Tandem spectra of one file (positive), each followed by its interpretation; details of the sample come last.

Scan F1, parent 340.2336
strong (>30%): 59.050 [C3H7O+] 131.071 [C6H11O3+]
medium (5-30%): 90.977 103.075 [C5H11O2+] 132.074 154.123 [C9H16NO+ (C6H18O6 lost)]
weak (<5%): 60.053 123.080 [C8H11O+] 171.149 298.033 327.183
Interpretation: Ion C15H34NO7+, likely [M+NH4]+ of C15H30O7; structure open. (p = 0.97). Eluted at 175 s.
Structure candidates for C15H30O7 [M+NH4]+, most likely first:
- CC(O)COC(C)COC(C)COC(C)COC(C)C(=O)O (in silico) 0.17
- other 0.83

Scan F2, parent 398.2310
strong (>30%): 257.212 [C15H29O3+ (C2H8NO4P lost)]
medium (5-30%): 57.070 [C4H9+] 71.086 [C5H11+] 81.070 [C6H9+] 85.101 [C6H13+] 89.060 [C4H9O2+] 95.086 [C7H11+] 109.101 [C8H13+] 119.086 [C9H11+] 258.215
weak (<5%): 83.086 [C6H11+]
Interpretation: Lipid: LPE 12:0 (C17H36NO7P, [M+H]+). Eluted at 243 s.

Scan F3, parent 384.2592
strong (>30%): 59.050 [C3H7O+] 74.097 117.055 [C5H9O3+] 311.081
medium (5-30%): 102.092 117.091 [C6H13O2+] 156.012 156.077 175.133 [C9H19O3+] 312.085
Interpretation: The ion is C17H38NO8+. (p = 0.91). Eluted at 185 s.

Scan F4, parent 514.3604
strong (>30%): 59.050 [C3H7O+] 131.070 [C6H11O3+]
medium (5-30%): 81.070 [C6H9+] 89.060 [C4H9O2+] 103.075 [C5H11O2+] 117.091 [C6H13O2+] 132.074
Interpretation: Ion C24H52NO10+, likely [M+NH4]+ of C24H48O10; structure open. (p = 0.97). Eluted at 229 s.
Structure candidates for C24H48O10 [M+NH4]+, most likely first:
- CC(O)COC(C)COC(C)COC(C)COC(C)COC(C)COC(C)COC(C)C(=O)O (in silico) 0.16
- CC(O)COC(C)COC(C)COC(C)C(=O)OC(C)COC(C)COC(C)COC(C)CO 0.08
- CC(O)COC(C)COC(C)COC(C)COC(C)COC(C)COC(C)COCCC(=O)O 0.04
- other 0.72

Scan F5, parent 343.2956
strong (>30%): 105.034 [C7H5O+] 163.076 [C10H11O2+ (C9H28N2O lost)] 240.232 [C15H30NO+ (C4H9NO2 lost)]
medium (5-30%): 57.070 [C4H9+] 164.079 241.236
Interpretation: The ion is C19H39N2O3+. Class: Carboxylic acids and derivatives. (p = 1.00). Eluted at 237 s.

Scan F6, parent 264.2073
strong (>30%): 72.081 [C4H10N+ (C11H16N2O lost)] 138.128 [C9H16N+ (C6H10N2O lost)]
medium (5-30%): 59.050 [C3H7O+] 69.070 [C5H9+ (C10H17N3O lost)] 73.084 133.065 [C9H9O+ (C6H17N3 lost)] 137.107 [C8H13N2+ (C7H13NO lost)] 139.131 142.123 [C8H16NO+ (C7H10N2 lost)] 237.196 [C14H25N2O+ (HCN lost)] 238.199 247.079
weak (<5%): 123.081 [C8H11O+ (C7H15N3 lost)] 123.117 [C9H15+ (C6H11N3O lost)] 166.123 [C10H16NO+ (C5H10N2 lost)] 237.908
Interpretation: The ion is C15H26N3O+. (p = 0.99). Eluted at 230 s.

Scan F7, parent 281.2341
strong (>30%): 72.081 [C4H10N+] 237.196 [C14H25N2O+ (CH4N2 lost)]
medium (5-30%): 95.086 [C7H11+ (C8H18N4O lost)] 107.086 [C8H11+ (C7H18N4O lost)] 121.101 [C9H13+ (C6H16N4O lost)] 123.117 [C9H15+ (C6H14N4O lost)] 133.065 [C9H9O+ (C6H20N4 lost)] 135.081 [C9H11O+ (C6H18N4 lost)] 138.128 [C9H16N+ (C6H13N3O lost)] 238.200 241.884 257.876 264.207 [C15H26N3O+ (NH3 lost)]
weak (<5%): 73.085 81.070 [C6H9+] 123.081 [C8H11O+ (C7H18N4 lost)] 166.123 [C10H16NO+ (C5H13N3 lost)] 265.210
Interpretation: Tentative composition C15H29N4O+. (p = 0.69). Eluted at 233 s.

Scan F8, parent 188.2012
strong (>30%): 57.070 [C4H9+ (C7H17NO lost)] 58.066 [C3H8N+ (C8H18O lost)] 71.086 [C5H11+ (C6H15NO lost)] 76.076 [C3H10NO+ (C8H16 lost)] 188.201 [C11H26NO+ (precursor)]
medium (5-30%): 118.949 121.973
weak (<5%): 119.957
Interpretation: Ion C11H26NO+, likely [M+H]+ of C11H25NO; structure open. Class: Organonitrogen compounds. (p = 0.97). Eluted at 204 s.

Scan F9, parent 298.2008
strong (>30%): 74.097 [C4H12N+] 182.118 [C10H16NO2+ (C6H12O2 lost)] 238.180 [C14H24NO2+ (C2H4O2 lost)] 256.191 [C14H26NO3+ (C2H2O lost)] 298.202 [C16H28NO4+ (precursor)]
medium (5-30%): 95.086 [C7H11+] 106.065 [C7H8N+ (C9H20O4 lost)] 109.102 [C8H13+ (C8H15NO4 lost)] 119.086 [C9H11+ (C7H17NO4 lost)] 121.101 [C9H13+ (C7H15NO4 lost)] 136.112 [C9H14N+ (C7H14O4 lost)] 137.096 [C9H13O+ (C7H15NO3 lost)] 154.123 [C9H16NO+ (C7H12O3 lost)] 165.091 [C10H13O2+ (C6H15NO2 lost)] 183.102 [C10H15O3+ (C6H13NO lost)] 224.129 [C12H18NO3+ (C4H10O lost)] 235.871 257.194
Interpretation: The ion is C16H28NO4+. (p = 0.99). Eluted at 244 s.

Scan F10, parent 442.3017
strong (>30%): 59.050 [C3H7O+] 117.055 [C5H9O3+]
medium (5-30%): 117.091 [C6H13O2+]
weak (<5%): 118.058 175.133 [C9H19O3+]
Interpretation: Ion C20H44NO9+, likely [M+NH4]+ of C20H40O9; structure open. (p = 0.94). Eluted at 204 s.

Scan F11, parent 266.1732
strong (>30%): 266.173 [C13H25NNaO3+ (precursor)]
medium (5-30%): 59.050 [C3H7O+] 87.044 [C4H7O2+ (C9H18NNaO lost)] 105.034 [C7H5O+ (C6H20NNaO2 lost)] 107.086 [C8H11+ (C5H14NNaO3 lost)] 109.101 [C8H13+ (C5H12NNaO3 lost)] 123.081 [C8H11O+ (C5H14NNaO2 lost)] 123.117 [C9H15+ (C4H10NNaO3 lost)] 154.110 163.076 202.895 220.884 220.907 225.149 [C13H21O3+ (H4NNa lost)] 249.147 [C13H22NaO3+ (NH3 lost)]
weak (<5%): 50.957 137.096 [C9H13O+ (C4H12NNaO2 lost)] 167.932
Interpretation: The ion is C13H25NNaO3+. This ion alone may not settle the call. (p = 0.97). Eluted at 216 s.

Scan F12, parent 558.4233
strong (>30%): 59.050 [C3H7O+] 117.091 [C6H13O2+]
medium (5-30%): 57.034 [C3H5O+] 89.060 [C4H9O2+ (*COC(C)CO)] 117.055 [C5H9O3+] 175.133 [C9H19O3+] 184.073 [C9H12O4+•]
weak (<5%): 86.097 87.044 [C4H7O2+] 323.086 383.938 484.553 500.282 553.175
Interpretation: PPG (9), CC(O)COC(C)COC(C)COC(C)COC(C)COC(C)COC(C)COC(C)COC(C)CO; C27H56O10, [M+NH4]+. No standard was run. Class: Organooxygen compounds. (p = 0.92). Eluted at 238 s.
Structure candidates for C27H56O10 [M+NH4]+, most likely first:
- PPG (9), CC(O)COC(C)COC(C)COC(C)COC(C)COC(C)COC(C)COC(C)COC(C)CO 0.92
- other 0.08

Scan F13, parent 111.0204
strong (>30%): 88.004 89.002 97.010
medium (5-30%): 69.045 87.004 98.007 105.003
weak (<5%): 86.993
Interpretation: No confident match or formula. Eluted at 224 s.

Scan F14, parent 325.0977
strong (>30%): 108.045 [C6H6NO+] 142.061 [C5H8N3O2+ (C8H9NO2S lost)] 156.012 [C6H6NO2S+ (C7H11N3O2 lost)] 170.093 [C7H12N3O2+ (C6H5NO2S lost)] 237.113 325.097 [C13H17N4O4S+ (precursor)]
medium (5-30%): 59.050 [C3H7O+] 74.097 [C4H12N+] 92.050 [C6H6N+] 98.984 123.042 144.139 209.117 230.869 231.088 [C11H11N4O2+ (C2H6O2S lost)] 248.880 297.066 [C11H13N4O4S+ (C2H4 lost)] 303.921
Interpretation: Ion C13H17N4O4S+, likely [M+H]+ of C13H16N4O4S; structure open. Class: Benzene and substituted derivatives. (p = 0.92). Eluted at 211 s.
Structure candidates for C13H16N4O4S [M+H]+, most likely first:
- CCOc1nc(NS(=O)(=O)c2ccc(N)cc2)cc(OC)n1 (in silico) 0.09
- CCOc1cc(NS(=O)(=O)c2ccc(N)cc2)nc(OC)n1 (in silico) 0.05
- CCOc1cc(OC)nc(NS(=O)(=O)c2ccc(N)cc2)n1 (in silico) 0.03
- other 0.83

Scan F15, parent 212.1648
strong (>30%): 69.070 [C5H9+ (C7H13NO2 lost)] 72.081 [C4H10N+ (C8H12O2 lost)] 81.070 [C6H9+ (C6H13NO2 lost)] 83.086 [C6H11+ (C6H11NO2 lost)] 95.086 [C7H11+ (C5H11NO2 lost)] 105.034 [C7H5O+ (C5H17NO lost)] 107.086 [C8H11+ (C4H11NO2 lost)] 109.101 [C8H13+ (C4H9NO2 lost)] 121.101 [C9H13+ (C3H9NO2 lost)] 137.096 [C9H13O+ (C3H9NO lost)] 149.060 149.133 [C11H17+ (CH5NO2 lost)] 166.159 [C11H20N+ (CH2O2 lost)] 212.165 [C12H22NO2+ (precursor)]
medium (5-30%): 88.076 [C4H10NO+ (C8H12O lost)] 97.065 [C6H9O+ (C6H13NO lost)] 111.081 [C7H11O+ (C5H11NO lost)] 195.138 [C12H19O2+ (NH3 lost)]
Interpretation: The ion is C12H22NO2+. (p = 0.98). Eluted at 204 s.

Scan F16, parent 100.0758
strong (>30%): 55.055 [C4H7+ (CH3NO lost)] 57.070 [C4H9+ (HNCO lost)] 83.049 [C5H7O+ (NH3 lost)] 100.076 [C5H10NO+ (precursor)]
medium (5-30%): 59.061 72.081 [C4H10N+ (CO lost)]
weak (<5%): 56.058 56.965 58.074 60.045 [C2H6NO+ (C3H4 lost)] 88.004
Interpretation: The ion is C5H10NO+. (p = 1.00). Eluted at 164 s.

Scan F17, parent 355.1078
strong (>30%): 259.119 [C13H15N4O2+ (CH4O3S lost)] 305.071 [C13H13N4O3S+ (CH6O2 lost)]
medium (5-30%): 168.077 [C7H10N3O2+ (C7H9NO3S lost)] 200.082 [C11H10N3O+ (C3H9NO4S lost)] 243.088 [C12H11N4O2+ (C2H8O3S lost)] 244.096 [C12H12N4O2+•] 257.104 [C13H13N4O2+ (CH6O3S lost)] 260.123 306.074 323.081 [C13H15N4O4S+ (CH4O lost)]
weak (<5%): 186.066 [C10H8N3O+ (C4H11NO4S lost)] 242.092 [C13H12N3O2+ (CH7NO3S lost)]
Interpretation: Ion C14H19N4O5S+, likely [M+H]+ of C14H18N4O5S; structure open. (p = 0.97). Eluted at 213 s.

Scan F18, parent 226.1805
strong (>30%): 81.070 [C6H9+ (C7H15NO2 lost)] 83.086 [C6H11+ (C7H13NO2 lost)] 95.086 [C7H11+ (C6H13NO2 lost)] 107.086 [C8H11+ (C5H13NO2 lost)] 163.148 [C12H19+ (CH5NO2 lost)] 180.175 [C12H22N+ (CH2O2 lost)] 226.180 [C13H24NO2+ (precursor)]
medium (5-30%): 55.055 [C4H7+ (C9H17NO2 lost)] 67.055 [C5H7+ (C8H17NO2 lost)] 69.070 [C5H9+ (C8H15NO2 lost)] 93.070 [C7H9+ (C6H15NO2 lost)] 97.101 [C7H13+ (C6H11NO2 lost)] 109.101 [C8H13+ (C5H11NO2 lost)] 114.956 121.101 [C9H13+ (C4H11NO2 lost)] 161.970 175.148 208.170
Interpretation: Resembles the [M+H-H2O]+ spectrum of FA 13:1;O2 (m/z 227.1642); the precursor differs by +HN -O. That gives C13H24NO2+. The link is tentative. Eluted at 217 s.

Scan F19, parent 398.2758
strong (>30%): 59.050 [C3H7O+] 131.071 [C6H11O3+]
medium (5-30%): 103.075 [C5H11O2+] 132.074
weak (<5%): 60.053
Interpretation: Ion C18H40NO8+, likely [M+NH4]+ of C18H36O8; structure open. Class: Organooxygen compounds. (p = 0.99). Eluted at 197 s.
Structure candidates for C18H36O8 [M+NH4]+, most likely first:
- CC(O)COC(C)COC(C)COC(C)COC(C)COC(C)C(=O)O (in silico) 0.20
- CC(O)COC(C)COC(C)COC(C)C(=O)OC(C)COC(C)CO 0.03
- other 0.77

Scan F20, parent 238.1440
strong (>30%): 105.034 [C7H5O+ (C6H15NO2 lost)] 163.076 [C10H11O2+ (C3H9NO lost)] 178.123 [C11H16NO+ (C2H4O2 lost)] 238.144 [C13H20NO3+ (precursor)]
medium (5-30%): 59.050 [C3H7O+ (C10H13NO2 lost)] 60.081 [C3H10N+ (C10H10O3 lost)] 72.081 [C4H10N+ (C9H10O3 lost)] 90.977 95.086 [C7H11+ (C6H9NO3 lost)] 109.102 [C8H13+ (C5H7NO3 lost)] 121.101 [C9H13+ (C4H7NO3 lost)] 123.081 [C8H11O+ (C5H9NO2 lost)] 135.117 [C10H15+ (C3H5NO3 lost)] 137.097 [C9H13O+ (C4H7NO2 lost)] 149.060 [C9H9O2+ (C4H11NO lost)] 161.133 [C12H17+ (CH3NO3 lost)] 179.126 214.923
Interpretation: The ion is C13H20NO3+. (p = 0.92). Eluted at 237 s.

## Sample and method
Species: Mus musculus
Instrument: Q Exactive
Study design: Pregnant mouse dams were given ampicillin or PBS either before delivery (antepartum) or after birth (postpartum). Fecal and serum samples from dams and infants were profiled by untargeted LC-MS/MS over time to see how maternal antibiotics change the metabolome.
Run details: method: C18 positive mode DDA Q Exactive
Data set: Maternal Infant Mouse Antibiotics
Accession: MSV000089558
